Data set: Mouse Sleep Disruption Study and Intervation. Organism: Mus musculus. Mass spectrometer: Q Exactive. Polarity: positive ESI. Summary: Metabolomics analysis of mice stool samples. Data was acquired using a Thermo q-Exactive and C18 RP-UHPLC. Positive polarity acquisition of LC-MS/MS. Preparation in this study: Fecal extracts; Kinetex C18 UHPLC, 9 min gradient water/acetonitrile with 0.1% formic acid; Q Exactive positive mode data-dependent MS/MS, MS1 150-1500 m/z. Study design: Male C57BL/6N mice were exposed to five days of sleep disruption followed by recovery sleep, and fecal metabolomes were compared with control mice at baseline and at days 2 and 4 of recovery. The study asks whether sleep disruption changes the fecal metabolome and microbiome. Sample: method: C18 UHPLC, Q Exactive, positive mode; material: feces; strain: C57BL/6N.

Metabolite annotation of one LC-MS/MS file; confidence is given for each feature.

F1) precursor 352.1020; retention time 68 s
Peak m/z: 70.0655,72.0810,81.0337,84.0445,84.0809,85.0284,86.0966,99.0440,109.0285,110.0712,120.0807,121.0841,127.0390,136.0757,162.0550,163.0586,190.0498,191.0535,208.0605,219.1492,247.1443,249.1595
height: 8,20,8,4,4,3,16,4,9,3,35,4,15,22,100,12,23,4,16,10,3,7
ion: C4H8N+,C4H10N+,C5H5O+,-,-,-,C5H12N+,-,C6H5O2+,-,-,-,C6H7O3+,C8H10NO+,C9H8NO2+,-,C10H8NO3+,-,C10H10NO4+,-,-,-
-> Composition C16H18NO8+; not identified further. Estimated probability 0.99.

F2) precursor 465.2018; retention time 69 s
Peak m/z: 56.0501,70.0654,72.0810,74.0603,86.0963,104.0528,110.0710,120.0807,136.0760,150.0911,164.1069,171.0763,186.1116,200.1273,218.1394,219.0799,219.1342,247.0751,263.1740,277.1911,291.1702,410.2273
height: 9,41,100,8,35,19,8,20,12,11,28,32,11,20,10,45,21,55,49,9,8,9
ion: C3H6N+,C4H8N+,C4H10N+,C3H8NO+,C5H12N+,C4H10NS+,C5H8N3+,-,C8H10NO+,C9H12NO+,C10H14NO+,C7H11N2O3+,C9H16NO3+,C10H18NO3+,C10H20NO4+,-,C9H19N2O4+,-,C15H23N2O2+,C16H25N2O2+,C16H23N2O3+,-
-> Ion C18H33N4O8S+, likely [M+H]+ of C18H32N4O8S; structure open. Estimated probability 0.94.
Structure candidates for C18H32N4O8S [M+H]+, most likely first: CSCCC(NC(=O)C(N)CC(=O)O)C(=O)NC(C(=O)NC(C(=O)O)C(C)O)C(C)C (in silico): 0.15; other: 0.85

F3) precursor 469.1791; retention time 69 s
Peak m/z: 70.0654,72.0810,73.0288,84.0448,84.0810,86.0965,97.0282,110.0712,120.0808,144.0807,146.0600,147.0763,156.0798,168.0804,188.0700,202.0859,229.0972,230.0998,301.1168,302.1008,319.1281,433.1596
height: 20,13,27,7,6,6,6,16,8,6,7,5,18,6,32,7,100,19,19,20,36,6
ion: C4H8N+,C4H10N+,C3H5O2+,C4H6NO+,C5H10N+,C5H12N+,C5H5O2+,-,-,C10H10N+,C9H8NO+,C5H11N2O3+,C11H10N+,C12H10N+,C11H10NO2+,C12H12NO2+,C13H13N2O2+,-,C16H17N2O4+,C16H16NO5+,C16H19N2O5+,C21H25N2O8+ (2 H2O lost)
-> Ion C21H29N2O10+, likely [M+H]+ of C21H28N2O10; structure open. Estimated probability 0.94.

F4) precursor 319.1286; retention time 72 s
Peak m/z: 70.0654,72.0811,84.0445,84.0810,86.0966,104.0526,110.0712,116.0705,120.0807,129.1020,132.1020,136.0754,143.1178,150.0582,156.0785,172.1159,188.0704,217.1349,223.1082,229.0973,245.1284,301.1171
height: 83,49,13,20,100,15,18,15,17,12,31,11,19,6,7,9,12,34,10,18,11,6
ion: C4H8N+,C4H10N+,C4H6NO+,C5H10N+,C5H12N+,-,-,C5H10NO2+,-,C6H13N2O+,C6H14NO2+,C8H10NO+,-,-,-,-,C11H10NO2+,-,C11H15N2O3+ (C5H4O2 lost),C13H13N2O2+ (C3H6O3 lost),C14H17N2O2+ (C2H2O3 lost),C16H17N2O4+ (H2O lost)
-> Composition C16H19N2O5+; not identified further. Another ion of the same compound would help confirm this. Estimated probability 0.90. May be an in-source fragment of F3.

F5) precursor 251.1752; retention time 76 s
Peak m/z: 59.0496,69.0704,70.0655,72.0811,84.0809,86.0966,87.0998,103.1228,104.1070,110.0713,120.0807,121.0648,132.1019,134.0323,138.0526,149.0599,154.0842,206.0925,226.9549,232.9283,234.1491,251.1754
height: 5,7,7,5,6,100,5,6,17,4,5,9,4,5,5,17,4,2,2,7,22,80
ion: C3H7O+,C5H9+,C4H8N+,C4H10N+,C5H10N+,C5H12N+,-,C5H15N2+,C5H14NO+,-,-,C8H9O+,-,-,-,C9H9O2+,-,-,-,-,C14H20NO2+ (NH3 lost),C14H23N2O2+ precursor
-> Ion C14H23N2O2+, likely [M+H]+ of C14H22N2O2; structure open. Estimated probability 0.72.
Structure candidates for C14H22N2O2 [M+H]+, most likely first: NCCCCCNC(=O)CCc1ccccc1O (in silico): 0.06; NCCCCCNC(=O)CCc1ccc(O)cc1 (in silico): 0.05; other: 0.89

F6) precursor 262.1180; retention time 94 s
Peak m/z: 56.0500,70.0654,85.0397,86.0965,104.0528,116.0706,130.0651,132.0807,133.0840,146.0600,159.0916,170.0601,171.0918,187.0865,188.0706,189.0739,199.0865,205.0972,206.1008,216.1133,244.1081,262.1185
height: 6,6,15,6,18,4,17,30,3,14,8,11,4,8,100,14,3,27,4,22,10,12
ion: C3H6N+,C4H8N+,C3H5N2O+,C5H12N+,-,-,C9H8N+,C9H10N+,-,C9H8NO+,C10H11N2+,C11H8NO+ (C2H8N2O2 lost),-,C11H11N2O+ (C2H5NO2 lost),C11H10NO2+ (C2H6N2O lost),-,-,C11H13N2O2+ (C2H3NO lost),-,C12H14N3O+ (CH2O2 lost),C13H14N3O2+ (H2O lost),C13H16N3O3+ precursor
-> Composition C13H16N3O3+; not identified further. Class: Carboxylic acids and derivatives. Estimated probability 1.00.

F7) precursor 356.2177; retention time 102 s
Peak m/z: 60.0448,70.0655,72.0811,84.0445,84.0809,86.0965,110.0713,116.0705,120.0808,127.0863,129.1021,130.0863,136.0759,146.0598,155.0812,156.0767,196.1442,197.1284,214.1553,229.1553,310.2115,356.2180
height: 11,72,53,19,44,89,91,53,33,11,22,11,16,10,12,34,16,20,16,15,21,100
ion: C2H6NO+,C4H8N+,C4H10N+,C4H6NO+,C5H10N+,C5H12N+,C5H8N3+,C5H10NO2+,-,C6H11N2O+,C6H13N2O+,C6H12NO2+,C8H10NO+,C9H8NO+,C7H11N2O2+,C6H10N3O2+,C10H18N3O+,C10H17N2O2+,C10H20N3O2+,C11H21N2O3+,C16H28N3O3+ (CH2O2 lost),C17H30N3O5+ precursor
-> Composition C17H30N3O5+; not identified further. Estimated probability 0.92.

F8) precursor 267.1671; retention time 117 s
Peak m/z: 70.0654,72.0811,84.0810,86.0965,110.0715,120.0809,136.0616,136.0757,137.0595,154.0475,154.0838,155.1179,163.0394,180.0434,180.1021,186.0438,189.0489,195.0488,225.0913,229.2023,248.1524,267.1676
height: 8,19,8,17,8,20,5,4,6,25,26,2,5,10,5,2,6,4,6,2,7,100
ion: C4H8N+,C4H10N+,C5H10N+,C5H12N+,-,-,-,C8H10NO+,C8H9O2+,C5H9NNaO3+,C6H13NNaO2+,C8H15N2O+,-,-,C10H14NO2+ (C2H10NNaO lost),-,-,-,-,-,-,C12H24N2NaO3+ precursor
-> Ion C12H24N2NaO3+, likely [M+Na]+ of C12H24N2O3; structure open. Class: Carboxylic acids and derivatives. Estimated probability 0.91.

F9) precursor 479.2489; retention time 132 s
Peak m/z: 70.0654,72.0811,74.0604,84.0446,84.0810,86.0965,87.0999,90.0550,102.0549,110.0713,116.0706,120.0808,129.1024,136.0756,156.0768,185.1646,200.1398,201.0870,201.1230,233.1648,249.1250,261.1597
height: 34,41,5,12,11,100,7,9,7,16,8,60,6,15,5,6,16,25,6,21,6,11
ion: C4H8N+,C4H10N+,C3H8NO+,C4H6NO+,C5H10N+,C5H12N+,-,C3H8NO2+,C4H8NO2+,C5H8N3+,C5H10NO2+,-,C6H13N2O+,C8H10NO+,C6H10N3O2+,C10H21N2O+,C9H18N3O2+,C8H13N2O4+,C9H17N2O3+,C14H21N2O+,-,C15H21N2O2+
-> Ion C23H35N4O7+, likely [M+H]+ of C23H34N4O7; structure open. Estimated probability 0.94.

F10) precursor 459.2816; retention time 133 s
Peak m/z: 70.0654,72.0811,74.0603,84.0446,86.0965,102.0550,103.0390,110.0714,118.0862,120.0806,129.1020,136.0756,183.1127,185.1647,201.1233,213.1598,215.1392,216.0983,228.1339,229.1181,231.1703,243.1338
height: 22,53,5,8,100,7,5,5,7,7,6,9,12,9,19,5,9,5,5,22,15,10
ion: C4H8N+,C4H10N+,C3H8NO+,C4H6NO+,C5H12N+,C4H8NO2+,C4H7O3+,C5H8N3+,C5H12NO2+,-,C6H13N2O+,C8H10NO+,C9H15N2O2+,C10H21N2O+,C9H17N2O3+,C11H21N2O2+,C10H19N2O3+,C8H14N3O4+,C10H18N3O3+,C10H17N2O4+,C11H23N2O3+,C11H19N2O4+
-> Ion C21H39N4O7+, likely [M+H]+ of C21H38N4O7; structure open. Class: Polypeptides. Estimated probability 0.98.
Structure candidates for C21H38N4O7 [M+H]+, most likely first: CC(C)CC(NC(=O)C(NC(=O)C(N)CCC(=O)O)C(C)C)C(=O)NC(C(=O)O)C(C)C (in silico): 0.16; other: 0.84

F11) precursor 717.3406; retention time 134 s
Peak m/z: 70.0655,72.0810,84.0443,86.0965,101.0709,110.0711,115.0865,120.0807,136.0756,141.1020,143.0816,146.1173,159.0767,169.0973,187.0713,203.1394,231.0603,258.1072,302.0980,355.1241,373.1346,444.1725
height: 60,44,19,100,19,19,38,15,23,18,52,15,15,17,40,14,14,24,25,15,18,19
ion: C4H8N+,C4H10N+,C4H6NO+,C5H12N+,C4H9N2O+,C5H8N3+,C5H11N2O+,-,C8H10NO+,C7H13N2O+,C6H11N2O2+,C7H16NO2+,C6H11N2O3+,C8H13N2O2+,C7H11N2O4+,C9H19N2O3+,C8H11N2O6+,C10H16N3O5+,-,-,-,C16H30NO13+
-> Precursor ion composition C28H53N4O17+; no structure assigned.

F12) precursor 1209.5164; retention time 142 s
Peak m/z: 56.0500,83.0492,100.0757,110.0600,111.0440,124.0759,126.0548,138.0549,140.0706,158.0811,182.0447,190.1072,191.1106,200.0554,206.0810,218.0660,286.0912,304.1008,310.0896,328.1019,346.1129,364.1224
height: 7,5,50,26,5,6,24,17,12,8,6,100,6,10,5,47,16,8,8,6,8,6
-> Unassigned.
